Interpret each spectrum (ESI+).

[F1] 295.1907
81.0701 100 C6H9+
107.0856 28 C8H11+
119.0857 17 C9H11+
133.1013 18
159.1170 18 C12H15+
177.1274 20 C12H17O+
213.1638 17 C16H21+
231.1744 20 C16H23O+
241.1590 19 C17H21O+
259.1697 48 C17H23O2+
Call: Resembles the [M+H]+ spectrum of Verrucarol (CC1=CC2OC3CC(O)C(C)(C2(CO)CC1)C31CO1, m/z 267.1591); the precursor differs by +C2H4. Ion C17H27O4+, neutral C17H26O4. The link is tentative. Retention 7.2 min.

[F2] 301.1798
95.0856 25 C7H11+
107.0856 30 C8H11+
113.0597 37
121.1012 25
145.1013 27
171.1167 23 C13H15+
173.1330 24
255.1745 23
283.1695 45 C19H23O2+
301.1796 100 C19H25O3+ precursor
Call: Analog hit: Iloprost | CC#CCC(C)C(O)C=CC1C(O)CC2CC(=CCCCC(=O)O)CC21 | [M+H-H2O]+ | delta -42.0470 | -C3H6. Ion formula C19H25O3+. The scaffold is a hypothesis. Retention 9.4 min.

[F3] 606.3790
159.1044 6 C11H13N+•
165.0912 3 C10H13O2+
172.1122 14 C12H14N+
186.1281 4 C13H16N+
187.1357 12 C13H17N+•
200.1434 12 C14H18N+
298.2154 2
310.2534 3 C22H32N+
312.2322 3 C21H30NO+
606.3798 100 C37H52NO6+ precursor
Call: Formula only (level 4): ion C37H52NO6+; adduct uncertain. Retention 8.3 min.

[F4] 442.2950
93.0699 43 C7H9+
105.0700 54 C8H9+
107.0856 86 C8H11+
119.0857 39 C9H11+
133.1013 83
145.1013 60
157.1013 50 C12H13+
159.1170 41 C12H15+
171.1168 72 C13H15+
187.1481 100 C14H19+
Call: Ion formula C27H40NO4+; adduct and structure open. (p = 0.95). Retention 9.4 min.

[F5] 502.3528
124.1122 96 C8H14N+
145.1013 11
149.0962 83 C10H13O+
161.0964 12 C11H13O+
215.1432 19 C15H19O+
233.1539 48 C15H21O2+
234.1853 28 C15H24NO+
454.3308 23 C29H44NO3+
484.3429 43 C30H46NO4+
502.3551 100 C30H48NO5+ precursor
Call: Ion formula C30H48NO5+; adduct and structure open. (p = 0.99). Retention 9.5 min.

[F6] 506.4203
81.0701 5 C6H9+
84.0809 7 C5H10N+
95.0852 4
109.1010 5 C8H13+
362.3053 6 C23H40NO2+
446.1724 5
452.3879 4
470.3990 20 C31H52NO2+
488.4100 100 C31H54NO3+
506.4206 98 C31H56NO4+ precursor
Call: Ion formula C31H56NO4+; adduct and structure open. (p = 0.90). Retention 9.5 min.

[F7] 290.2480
138.1279 67 C9H16N+
258.1116 2
272.1704 3
290.2481 100 C19H32NO+ precursor
Call: Ion formula C19H32NO+; adduct and structure open. (p = 0.96). Retention 7.3 min.

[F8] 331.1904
107.0856 17 C8H11+
119.0857 15 C9H11+
145.1012 13
157.1016 14 C12H13+
171.1169 13 C13H15+
267.1746 13 C19H23O+
271.1693 13 C18H23O2+
285.1849 18 C19H25O2+
313.1804 34 C20H25O3+
331.1898 100 C20H27O4+ precursor
Call: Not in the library, but it fragments like 3,8,12,16-tetramethyl-7,18-dioxatricyclo[13.3.0.06,8]octadeca-2,11,15-trien-17-one (CC1=CCCC2(C)OC2CCC(C)=CC2OC(=O)C(C)=C2CC1) offset by +13.9793 = +O -H2. So [M+H]+ of C20H26O4. The formula is firmer than the structure. Retention 8.2 min.

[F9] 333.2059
95.0856 28 C7H11+
107.0856 30 C8H11+
109.1012 25 C8H13+
119.0856 29 C9H11+
121.1013 27
159.1169 27 C12H15+
287.2003 26 C19H27O2+
297.1852 34 C20H25O2+
315.1957 54 C20H27O3+
333.2056 100 C20H29O4+ precursor
Call: Level 3: related to the [M+H]+ ion of 3,8,12,16-tetramethyl-7,18-dioxatricyclo[13.3.0.06,8]octadeca-2,11,15-trien-17-one, CC1=CCCC2(C)OC2CCC(C)=CC2OC(=O)C(C)=C2CC1, with +O (+15.9949 Da). So [M+H]+ of C20H28O4. The scaffold is a hypothesis. Retention 9.6 min.

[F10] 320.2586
98.0966 64 C6H12N+
152.1436 3 C10H18N+
178.1590 2
196.1698 21 C12H22NO+
257.1548 3
285.1484 3
302.1853 3
302.2482 8 C20H32NO+
303.1595 4
320.2588 100 C20H34NO2+ precursor
Call: Likely formula C20H33NO2 ([M+H]+, ion C20H34NO2+). (p = 0.72). Retention 8.7 min.

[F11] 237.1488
107.0856 30 C8H11+
119.0857 29 C9H11+
133.1013 27
145.1014 27
173.1327 72 C13H17+
177.1275 34 C12H17O+
191.1432 43 C13H19O+
201.1275 25 C14H17O+
219.1383 87 C14H19O2+
237.1485 100 C14H21O3+ precursor
Call: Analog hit: Damsin | C=C1C(=O)OC2C1CCC(C)C1CCC(=O)C12C | [M+H]+ | delta -12.0000 | -C. Ion C14H21O3+, neutral C14H20O3. The link is tentative. Retention 7.8 min.

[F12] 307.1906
95.0857 37 C7H11+
107.0857 37 C8H11+
109.1013 29
119.0856 33 C9H11+
121.1014 35
159.1173 30
225.0436 34
271.1695 37 C18H23O2+
289.1803 65 C18H25O3+
307.1897 100 C18H27O4+ precursor
Call: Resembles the [M+H-2H2O]+ spectrum of Dihydroartemisinin (CC1CCC2C(C)C(O)OC3OC4(C)CCC1C32OO4, m/z 249.1485); the precursor differs by +C3H6O. Ion formula C18H27O4+. The link is tentative. Retention 8.9 min.

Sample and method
Source given for the study: environmental samples
Acquired on: Q Exactive
Preparation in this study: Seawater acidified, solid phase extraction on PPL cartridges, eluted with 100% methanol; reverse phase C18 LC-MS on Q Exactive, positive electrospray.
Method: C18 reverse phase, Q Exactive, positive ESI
Extract: solid phase extraction (PPL), methanol
Material: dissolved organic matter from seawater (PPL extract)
Data set: Lab ETNP 2017 and 2018
Keywords: DOM, marine metabolomes
